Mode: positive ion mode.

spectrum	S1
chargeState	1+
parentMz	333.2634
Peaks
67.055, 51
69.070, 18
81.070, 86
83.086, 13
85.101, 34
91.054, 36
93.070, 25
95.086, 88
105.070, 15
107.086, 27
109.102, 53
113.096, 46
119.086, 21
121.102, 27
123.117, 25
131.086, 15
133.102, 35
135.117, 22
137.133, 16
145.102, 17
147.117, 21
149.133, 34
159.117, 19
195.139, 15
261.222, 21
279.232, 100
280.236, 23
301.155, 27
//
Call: Ion C18H37O5+, likely [M+H]+ of C18H36O5; structure open. Class: Fatty Acyls. Elutes at 227 s.
Structure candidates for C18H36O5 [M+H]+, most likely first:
- CCCCCC(O)C(O)CC(O)CCCCCCCCC(=O)O (in silico): 0.05
- 9,10,13-trihydroxystearic acid, CCCCCC(O)CCC(O)C(O)CCCCCCCC(=O)O: 0.04
- 9,12,13-trihydroxyoctadecanoic acid, CCCCCC(O)C(O)CCC(O)CCCCCCCC(=O)O (in silico): 0.03
- not listed: 0.88
Assigned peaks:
- 67.055 C5H7+
- 69.070 C5H9+
- 81.070 C6H9+
- 83.086 C6H11+
- 85.101 C6H13+
- 91.054 C7H7+
- 93.070 C7H9+
- 95.086 C7H11+
- 105.070 C8H9+
- 107.086 C8H11+
- 109.102 C8H13+
- 113.096 C7H13O+
- 119.086 C9H11+
- 121.102 C9H13+
- 123.117 C9H15+
- 131.086 C10H11+
- 133.102 C10H13+
- 135.117 C10H15+
- 137.133 C10H17+
- 145.102 C11H13+
- 147.117 C11H15+
- 149.133 C11H17+
- 159.117 C12H15+
- 261.222 C18H29O+
- 279.232 C18H31O2+

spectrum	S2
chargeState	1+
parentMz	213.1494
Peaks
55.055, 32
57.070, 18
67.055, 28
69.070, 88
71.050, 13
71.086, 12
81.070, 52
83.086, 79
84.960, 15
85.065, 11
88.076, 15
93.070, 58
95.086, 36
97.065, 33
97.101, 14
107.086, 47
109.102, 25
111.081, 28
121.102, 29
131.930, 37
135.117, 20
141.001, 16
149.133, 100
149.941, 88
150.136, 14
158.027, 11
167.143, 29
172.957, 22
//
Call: Ion formula C12H21O3+; adduct and structure open. Elutes at 227 s.
Assigned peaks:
- 55.055 C4H7+
- 57.070 C4H9+
- 67.055 C5H7+
- 69.070 C5H9+
- 71.050 C4H7O+
- 71.086 C5H11+
- 81.070 C6H9+
- 83.086 C6H11+
- 85.065 C5H9O+
- 93.070 C7H9+
- 95.086 C7H11+
- 97.065 C6H9O+
- 97.101 C7H13+
- 107.086 C8H11+
- 109.102 C8H13+
- 111.081 C7H11O+
- 121.102 C9H13+
- 135.117 C10H15+
- 149.133 C11H17+
- 167.143 C11H19O+

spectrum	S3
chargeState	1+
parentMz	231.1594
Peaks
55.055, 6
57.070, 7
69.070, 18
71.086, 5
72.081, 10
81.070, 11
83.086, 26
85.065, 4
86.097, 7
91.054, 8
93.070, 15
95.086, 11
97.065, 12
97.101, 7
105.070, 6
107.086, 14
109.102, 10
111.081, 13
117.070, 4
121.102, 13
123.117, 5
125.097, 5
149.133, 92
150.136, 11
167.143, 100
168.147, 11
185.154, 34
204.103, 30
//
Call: Ion C12H23O4+, likely [M+H]+ of C12H22O4; structure open. Elutes at 228 s.
Assigned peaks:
- 55.055 C4H7+
- 57.070 C4H9+
- 69.070 C5H9+
- 71.086 C5H11+
- 81.070 C6H9+
- 83.086 C6H11+
- 85.065 C5H9O+
- 91.054 C7H7+
- 93.070 C7H9+
- 95.086 C7H11+
- 97.065 C6H9O+
- 97.101 C7H13+
- 105.070 C8H9+
- 107.086 C8H11+
- 109.102 C8H13+
- 111.081 C7H11O+
- 117.070 C9H9+
- 121.102 C9H13+
- 123.117 C9H15+
- 125.097 C8H13O+
- 149.133 C11H17+
- 167.143 C11H19O+
- 185.154 C11H21O2+

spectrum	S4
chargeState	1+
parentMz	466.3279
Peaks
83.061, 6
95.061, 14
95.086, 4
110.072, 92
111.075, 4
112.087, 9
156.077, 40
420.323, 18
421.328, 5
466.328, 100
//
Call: Ion formula C25H44N3O5+; adduct and structure open. Elutes at 228 s.
Assigned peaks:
- 83.061 C4H7N2+
- 95.061 C5H7N2+
- 95.086 C7H11+
- 110.072 C5H8N3+
- 112.087 C5H10N3+
- 156.077 C6H10N3O2+
- 420.323 C24H42N3O3+
- 466.328 C25H44N3O5+ precursor

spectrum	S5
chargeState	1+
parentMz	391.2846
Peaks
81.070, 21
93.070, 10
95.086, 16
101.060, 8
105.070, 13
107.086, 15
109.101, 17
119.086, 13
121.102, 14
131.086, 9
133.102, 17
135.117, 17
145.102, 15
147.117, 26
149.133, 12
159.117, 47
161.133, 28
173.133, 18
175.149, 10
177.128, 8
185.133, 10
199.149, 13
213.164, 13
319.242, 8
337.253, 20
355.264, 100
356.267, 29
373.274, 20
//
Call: cholic acid, CC(CCC(=O)O)C1CCC2C3C(O)CC4CC(O)CCC4(C)C3CC(O)C12C or a close isomer (C24H40O5, [M+H-H2O]+). Elutes at 229 s.
Structure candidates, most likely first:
- 3alpha,12alpha-Dihydroxy-5beta-chol-8-en-24-oic Acid, CC(CCC(=O)O)C1CCC2C3=C(CC(O)C21C)C1(C)CCC(O)CC1CC3 as [M+H]+: 0.16
- cholic acid, CC(CCC(=O)O)C1CCC2C3C(O)CC4CC(O)CCC4(C)C3CC(O)C12C as [M+H-H2O]+: 0.10
- avicholic acid, CC(CCC(=O)O)C1C(O)CC2C3C(O)CC4CC(O)CCC4(C)C3CCC21C as [M+H-H2O]+: 0.03
- not listed: 0.71
Assigned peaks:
- 81.070 C6H9+
- 93.070 C7H9+
- 95.086 C7H11+
- 101.060 C5H9O2+
- 105.070 C8H9+
- 107.086 C8H11+
- 109.101 C8H13+
- 119.086 C9H11+
- 121.102 C9H13+
- 131.086 C10H11+
- 133.102 C10H13+
- 135.117 C10H15+
- 145.102 C11H13+
- 147.117 C11H15+
- 149.133 C11H17+
- 159.117 C12H15+
- 161.133 C12H17+
- 173.133 C13H17+
- 175.149 C13H19+
- 177.128 C12H17O+
- 185.133 C14H17+
- 199.149 C15H19+
- 213.164 C16H21+
- 319.242 C24H31+
- 337.253 C24H33O+
- 355.264 C24H35O2+
- 373.274 C24H37O3+

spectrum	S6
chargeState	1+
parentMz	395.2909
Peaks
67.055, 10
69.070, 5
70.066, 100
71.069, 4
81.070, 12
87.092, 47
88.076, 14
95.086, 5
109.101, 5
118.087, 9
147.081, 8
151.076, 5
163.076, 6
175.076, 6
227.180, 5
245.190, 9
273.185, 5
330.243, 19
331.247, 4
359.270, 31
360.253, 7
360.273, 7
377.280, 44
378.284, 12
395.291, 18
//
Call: Ion C22H39N2O4+, likely [M+H]+ of C22H38N2O4; structure open. Elutes at 229 s.
Assigned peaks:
- 67.055 C5H7+
- 69.070 C5H9+
- 70.066 C4H8N+
- 81.070 C6H9+
- 87.092 C4H11N2+
- 88.076 C4H10NO+
- 95.086 C7H11+
- 109.101 C8H13+
- 118.087 C5H12NO2+
- 147.081 C10H11O+
- 151.076 C9H11O2+
- 163.076 C10H11O2+
- 175.076 C11H11O2+
- 245.190 C17H25O+
- 330.243 C21H32NO2+
- 359.270 C22H35N2O2+
- 360.253 C22H34NO3+
- 377.280 C22H37N2O3+
- 395.291 C22H39N2O4+ precursor

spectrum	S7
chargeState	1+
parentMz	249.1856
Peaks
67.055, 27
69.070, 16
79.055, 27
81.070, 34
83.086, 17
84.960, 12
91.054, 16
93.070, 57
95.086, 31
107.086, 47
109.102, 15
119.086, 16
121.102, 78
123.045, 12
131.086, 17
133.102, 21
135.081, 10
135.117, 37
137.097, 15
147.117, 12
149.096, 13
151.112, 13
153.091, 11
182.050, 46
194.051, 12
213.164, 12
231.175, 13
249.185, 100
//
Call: Ion formula C16H25O2+; adduct and structure open. Elutes at 229 s.
Assigned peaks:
- 67.055 C5H7+
- 69.070 C5H9+
- 79.055 C6H7+
- 81.070 C6H9+
- 83.086 C6H11+
- 91.054 C7H7+
- 93.070 C7H9+
- 95.086 C7H11+
- 107.086 C8H11+
- 109.102 C8H13+
- 119.086 C9H11+
- 121.102 C9H13+
- 123.045 C7H7O2+
- 131.086 C10H11+
- 133.102 C10H13+
- 135.081 C9H11O+
- 135.117 C10H15+
- 137.097 C9H13O+
- 147.117 C11H15+
- 149.096 C10H13O+
- 151.112 C10H15O+
- 153.091 C9H13O2+
- 213.164 C16H21+
- 231.175 C16H23O+
- 249.185 C16H25O2+ precursor

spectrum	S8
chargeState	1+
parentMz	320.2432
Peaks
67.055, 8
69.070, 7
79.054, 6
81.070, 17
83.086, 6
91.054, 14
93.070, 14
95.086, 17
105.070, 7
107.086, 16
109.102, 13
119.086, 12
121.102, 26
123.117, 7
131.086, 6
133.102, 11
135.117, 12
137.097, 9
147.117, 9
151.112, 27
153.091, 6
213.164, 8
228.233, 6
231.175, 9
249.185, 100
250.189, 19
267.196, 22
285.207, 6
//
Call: Ion formula C16H34NO5+; adduct and structure open. Elutes at 229 s.
Assigned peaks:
- 67.055 C5H7+
- 69.070 C5H9+
- 79.054 C6H7+
- 81.070 C6H9+
- 83.086 C6H11+
- 91.054 C7H7+
- 93.070 C7H9+
- 95.086 C7H11+
- 105.070 C8H9+
- 107.086 C8H11+
- 109.102 C8H13+
- 119.086 C9H11+
- 121.102 C9H13+
- 123.117 C9H15+
- 131.086 C10H11+
- 133.102 C10H13+
- 135.117 C10H15+
- 137.097 C9H13O+
- 147.117 C11H15+
- 151.112 C10H15O+
- 153.091 C9H13O2+
- 228.233 C14H30NO+
- 231.175 C16H23O+
- 249.185 C16H25O2+
- 267.196 C16H27O3+
- 285.207 C16H29O4+

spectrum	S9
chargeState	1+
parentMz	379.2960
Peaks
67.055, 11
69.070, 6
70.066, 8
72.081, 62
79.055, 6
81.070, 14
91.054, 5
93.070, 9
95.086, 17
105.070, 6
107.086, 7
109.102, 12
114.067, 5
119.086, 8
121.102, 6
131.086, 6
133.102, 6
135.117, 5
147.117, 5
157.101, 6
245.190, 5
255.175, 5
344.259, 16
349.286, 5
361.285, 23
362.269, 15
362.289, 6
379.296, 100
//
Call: Ion C22H39N2O3+, likely [M+H]+ of C22H38N2O3; structure open. Elutes at 230 s.
Assigned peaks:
- 67.055 C5H7+
- 69.070 C5H9+
- 70.066 C4H8N+
- 72.081 C4H10N+
- 79.055 C6H7+
- 81.070 C6H9+
- 91.054 C7H7+
- 93.070 C7H9+
- 95.086 C7H11+
- 105.070 C8H9+
- 107.086 C8H11+
- 109.102 C8H13+
- 119.086 C9H11+
- 121.102 C9H13+
- 131.086 C10H11+
- 133.102 C10H13+
- 135.117 C10H15+
- 147.117 C11H15+
- 157.101 C12H13+
- 245.190 C17H25O+
- 344.259 C22H34NO2+
- 349.286 C21H37N2O2+
- 361.285 C22H37N2O2+
- 362.269 C22H36NO3+
- 379.296 C22H39N2O3+ precursor

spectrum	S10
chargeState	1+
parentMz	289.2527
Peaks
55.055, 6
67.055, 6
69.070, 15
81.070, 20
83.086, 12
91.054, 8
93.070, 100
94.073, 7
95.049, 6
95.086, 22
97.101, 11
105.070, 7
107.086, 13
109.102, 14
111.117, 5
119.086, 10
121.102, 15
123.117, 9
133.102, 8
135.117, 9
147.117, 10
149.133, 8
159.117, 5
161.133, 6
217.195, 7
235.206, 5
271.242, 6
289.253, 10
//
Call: Ion formula C20H33O+; adduct and structure open. Elutes at 230 s.
Assigned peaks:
- 55.055 C4H7+
- 67.055 C5H7+
- 69.070 C5H9+
- 81.070 C6H9+
- 83.086 C6H11+
- 91.054 C7H7+
- 93.070 C7H9+
- 95.049 C6H7O+
- 95.086 C7H11+
- 97.101 C7H13+
- 105.070 C8H9+
- 107.086 C8H11+
- 109.102 C8H13+
- 111.117 C8H15+
- 119.086 C9H11+
- 121.102 C9H13+
- 123.117 C9H15+
- 133.102 C10H13+
- 135.117 C10H15+
- 147.117 C11H15+
- 149.133 C11H17+
- 159.117 C12H15+
- 161.133 C12H17+
- 217.195 C16H25+
- 235.206 C16H27O+
- 271.242 C20H31+
- 289.253 C20H33O+ precursor

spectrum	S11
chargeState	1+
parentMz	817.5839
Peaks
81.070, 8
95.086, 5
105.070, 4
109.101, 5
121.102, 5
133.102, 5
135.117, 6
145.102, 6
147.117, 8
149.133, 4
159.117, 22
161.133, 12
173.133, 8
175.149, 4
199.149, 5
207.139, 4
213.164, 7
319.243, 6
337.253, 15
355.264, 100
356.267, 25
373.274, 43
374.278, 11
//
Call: Ion formula C48H81O10+; adduct and structure open. Elutes at 231 s.
Structure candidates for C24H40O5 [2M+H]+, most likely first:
- Muricholic acid, CC(CCC(=O)O)C1CCC2C3C(O)C(O)C4CC(O)CCC4(C)C3CCC12C: 0.30
- not listed: 0.70
Assigned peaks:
- 81.070 C6H9+
- 95.086 C7H11+
- 105.070 C8H9+
- 109.101 C8H13+
- 121.102 C9H13+
- 133.102 C10H13+
- 135.117 C10H15+
- 145.102 C11H13+
- 147.117 C11H15+
- 149.133 C11H17+
- 159.117 C12H15+
- 161.133 C12H17+
- 173.133 C13H17+
- 175.149 C13H19+
- 199.149 C15H19+
- 207.139 C13H19O2+
- 213.164 C16H21+
- 319.243 C24H31+
- 337.253 C24H33O+
- 355.264 C24H35O2+
- 373.274 C24H37O3+

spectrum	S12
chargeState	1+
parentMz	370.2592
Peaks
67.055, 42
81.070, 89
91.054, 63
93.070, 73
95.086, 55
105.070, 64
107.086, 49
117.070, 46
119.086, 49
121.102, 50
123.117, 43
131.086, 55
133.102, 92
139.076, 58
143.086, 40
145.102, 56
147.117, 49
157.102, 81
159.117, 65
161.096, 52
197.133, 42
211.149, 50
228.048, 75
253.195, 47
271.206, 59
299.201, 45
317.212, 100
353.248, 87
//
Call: Ion C20H36NO5+, likely [M+NH4]+ of C20H32O5; structure open. Elutes at 232 s.
Assigned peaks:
- 67.055 C5H7+
- 81.070 C6H9+
- 91.054 C7H7+
- 93.070 C7H9+
- 95.086 C7H11+
- 105.070 C8H9+
- 107.086 C8H11+
- 117.070 C9H9+
- 119.086 C9H11+
- 121.102 C9H13+
- 123.117 C9H15+
- 131.086 C10H11+
- 133.102 C10H13+
- 139.076 C8H11O2+
- 143.086 C11H11+
- 145.102 C11H13+
- 147.117 C11H15+
- 157.102 C12H13+
- 159.117 C12H15+
- 161.096 C11H13O+
- 197.133 C15H17+
- 253.195 C19H25+
- 271.206 C19H27O+
- 299.201 C20H27O2+
- 317.212 C20H29O3+

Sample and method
Sample origin: Mus musculus
MS platform: Q Exactive
Study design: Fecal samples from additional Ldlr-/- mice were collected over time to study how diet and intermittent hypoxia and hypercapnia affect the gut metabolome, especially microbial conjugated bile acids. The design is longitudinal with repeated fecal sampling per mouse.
Material: feces
Dataset: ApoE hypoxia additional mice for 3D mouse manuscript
